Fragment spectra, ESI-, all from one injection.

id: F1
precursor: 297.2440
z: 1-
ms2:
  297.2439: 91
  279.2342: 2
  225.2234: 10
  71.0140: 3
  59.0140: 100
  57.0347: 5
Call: Ion formula C18H33O3-; adduct and structure open. Class: Fatty Acyls. Estimated probability 1.00. Retention 14.5 min. Collision energy 40.
Peaks:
  m/z 57.0347 C3H5O-
  m/z 59.0140 C2H3O2-
  m/z 225.2234 C15H29O- (loss of C3H4O2)
  m/z 297.2439 precursor

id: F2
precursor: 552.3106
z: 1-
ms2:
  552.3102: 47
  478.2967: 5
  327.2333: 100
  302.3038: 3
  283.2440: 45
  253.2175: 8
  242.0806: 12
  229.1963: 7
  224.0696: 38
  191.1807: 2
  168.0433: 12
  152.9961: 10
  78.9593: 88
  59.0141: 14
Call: Ion formula C29H47NO7P-; adduct and structure open. Class: Glycerophospholipids. Estimated probability 0.97. Retention 14.5 min. Collision energy 40.
Peaks:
  m/z 59.0141 C2H3O2-
  m/z 78.9593 O3P-
  m/z 152.9961 C3H6O5P-
  m/z 168.0433 C4H11NO4P-
  m/z 224.0696 C7H15NO5P-
  m/z 229.1963 C17H25-
  m/z 242.0806 C7H17NO6P-
  m/z 253.2175 C16H29O2-
  m/z 283.2440 C21H31-
  m/z 327.2333 C22H31O2-
  m/z 552.3102 precursor

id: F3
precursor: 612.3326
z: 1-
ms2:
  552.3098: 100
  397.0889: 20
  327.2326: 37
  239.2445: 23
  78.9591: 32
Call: lysophosphatidylcholine; LPC 22:6; C30H50NO7P; [M+HCOO]-. Retention 14.5 min. Collision energy 40.
Peaks:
  m/z 78.9591 O3P-
  m/z 552.3098 C29H47NO7P- (loss of C2H4O2)

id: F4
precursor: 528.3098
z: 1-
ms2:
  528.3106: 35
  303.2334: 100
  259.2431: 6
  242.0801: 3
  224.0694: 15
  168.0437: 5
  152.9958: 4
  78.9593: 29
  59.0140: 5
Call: C27H47NO7P-; most likely C27H48NO7P as [M-H]-. No structure assigned. Estimated probability 0.99. Retention 14.5 min. Collision energy 40.
Peaks:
  m/z 59.0140 C2H3O2-
  m/z 78.9593 O3P-
  m/z 168.0437 C4H11NO4P-
  m/z 224.0694 C7H15NO5P-
  m/z 259.2431 C19H31-
  m/z 303.2334 C20H31O2-
  m/z 528.3106 precursor

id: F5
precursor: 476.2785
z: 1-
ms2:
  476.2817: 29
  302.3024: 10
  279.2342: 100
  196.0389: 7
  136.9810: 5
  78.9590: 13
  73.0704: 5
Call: Level 3: LPE 18:2 | C23H44NO7P | [M-H]-. Retention 14.5 min. Collision energy 40.
Peaks:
  m/z 78.9590 O3P-
  m/z 196.0389 C5H11NO5P-
  m/z 279.2342 C18H31O2-
  m/z 476.2817 precursor

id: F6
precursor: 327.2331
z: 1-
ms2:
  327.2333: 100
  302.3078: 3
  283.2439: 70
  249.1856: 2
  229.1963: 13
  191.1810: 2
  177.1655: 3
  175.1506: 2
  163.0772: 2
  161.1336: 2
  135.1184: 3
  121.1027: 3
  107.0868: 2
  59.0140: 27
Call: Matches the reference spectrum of FA 22:6: C22H32O2, ion [M-H]-. Class: fatty acid. Co-elutes with F2, which gives this ion as a fragment: possibly formed in the source. Retention 14.6 min. Collision energy 40.
Peaks:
  m/z 59.0140 C2H3O2-
  m/z 107.0868 C8H11-
  m/z 121.1027 C9H13-
  m/z 135.1184 C10H15-
  m/z 161.1336 C12H17-
  m/z 163.0772 C10H11O2-
  m/z 175.1506 C13H19-
  m/z 177.1655 C13H21-
  m/z 191.1810 C14H23-
  m/z 229.1963 C17H25- (loss of C5H6O2)
  m/z 283.2439 C21H31- (loss of CO2)
  m/z 327.2333 precursor

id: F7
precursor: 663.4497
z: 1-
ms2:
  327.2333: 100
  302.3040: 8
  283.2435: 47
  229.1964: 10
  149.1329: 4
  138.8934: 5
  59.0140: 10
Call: Ion C38H63O9-; neutral C38H64O9, RDBE 7; structure open. Retention 14.6 min. Collision energy 40.
Peaks:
  m/z 59.0140 C2H3O2-
  m/z 229.1964 C17H25-
  m/z 283.2435 C21H31-
  m/z 327.2333 C22H31O2-

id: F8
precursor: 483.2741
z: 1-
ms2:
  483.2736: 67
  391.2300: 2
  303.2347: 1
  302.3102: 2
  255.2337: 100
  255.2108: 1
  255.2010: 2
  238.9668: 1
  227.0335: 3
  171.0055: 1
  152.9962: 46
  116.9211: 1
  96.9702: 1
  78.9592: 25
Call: lysophosphatidylglycerol; LPG 16:0; C22H45O9P; [M-H]-. Retention 14.6 min. Collision energy 40.
Peaks:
  m/z 78.9592 O3P-
  m/z 152.9962 C3H6O5P-
  m/z 255.2337 C16H31O2-
  m/z 483.2736 precursor

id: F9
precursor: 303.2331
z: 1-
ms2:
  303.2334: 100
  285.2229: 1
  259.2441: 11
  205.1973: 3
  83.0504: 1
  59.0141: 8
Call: Lipid FA 20:4 (C20H32O2, [M-H]-), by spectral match. Class: fatty acid. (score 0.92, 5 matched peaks). Retention 14.6 min. Collision energy 40.
Peaks:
  m/z 59.0141 C2H3O2-
  m/z 83.0504 C5H7O-
  m/z 205.1973 C15H25- (loss of C5H6O2)
  m/z 259.2441 C19H31- (loss of CO2)
  m/z 285.2229 C20H29O- (loss of H2O)
  m/z 303.2334 precursor

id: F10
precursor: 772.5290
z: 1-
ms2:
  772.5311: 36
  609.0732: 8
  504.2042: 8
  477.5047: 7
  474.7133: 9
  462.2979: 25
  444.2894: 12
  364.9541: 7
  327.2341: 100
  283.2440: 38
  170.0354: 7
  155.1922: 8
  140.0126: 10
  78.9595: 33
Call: C45H75NO7P-; most likely C45H76NO7P as [M-H]-. No structure assigned. Class: Glycerophospholipids. Estimated probability 0.96. Retention 14.7 min. Collision energy 40.
Peaks:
  m/z 78.9595 O3P-
  m/z 140.0126 C2H7NO4P-
  m/z 283.2440 C21H31-
  m/z 327.2341 C22H31O2-
  m/z 444.2894 C23H43NO5P-
  m/z 477.5047 C33H65O-
  m/z 772.5311 precursor

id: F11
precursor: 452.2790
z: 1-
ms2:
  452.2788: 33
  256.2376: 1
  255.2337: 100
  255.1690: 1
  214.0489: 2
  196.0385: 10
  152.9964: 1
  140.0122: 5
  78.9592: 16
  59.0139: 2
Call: [M-H]- of LPE 16:0, C21H44NO7P (rule-based lipid annotation). Retention 14.7 min. Collision energy 40.
Peaks:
  m/z 78.9592 O3P-
  m/z 140.0122 C2H7NO4P-
  m/z 196.0385 C5H11NO5P-
  m/z 255.2337 C16H31O2-
  m/z 452.2788 precursor

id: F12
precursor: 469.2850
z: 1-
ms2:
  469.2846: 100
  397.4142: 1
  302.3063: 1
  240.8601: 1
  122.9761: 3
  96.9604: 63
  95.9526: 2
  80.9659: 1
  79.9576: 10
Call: Ion formula C22H45O8S-; adduct and structure open. Class: Organic sulfuric acids and derivatives. Estimated probability 0.99. Retention 14.7 min. Collision energy 40.
Peaks:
  m/z 96.9604 HO4S-
  m/z 122.9761 C2H3O4S-
  m/z 469.2846 precursor

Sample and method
Sample origin: Mus musculus
Mass spectrometer: Thermo Q Exactive HF hybrid Orbitrap
Genotype: FMR1 knockout
Material: anterior cingulate cortex
This injection: chromatography: Reversed phase; Thermo Hypersil GOLD aQ (100 x 2.1mm,1.9um); treatment: KO; sample source: Anterior Cingulate Cortex
Data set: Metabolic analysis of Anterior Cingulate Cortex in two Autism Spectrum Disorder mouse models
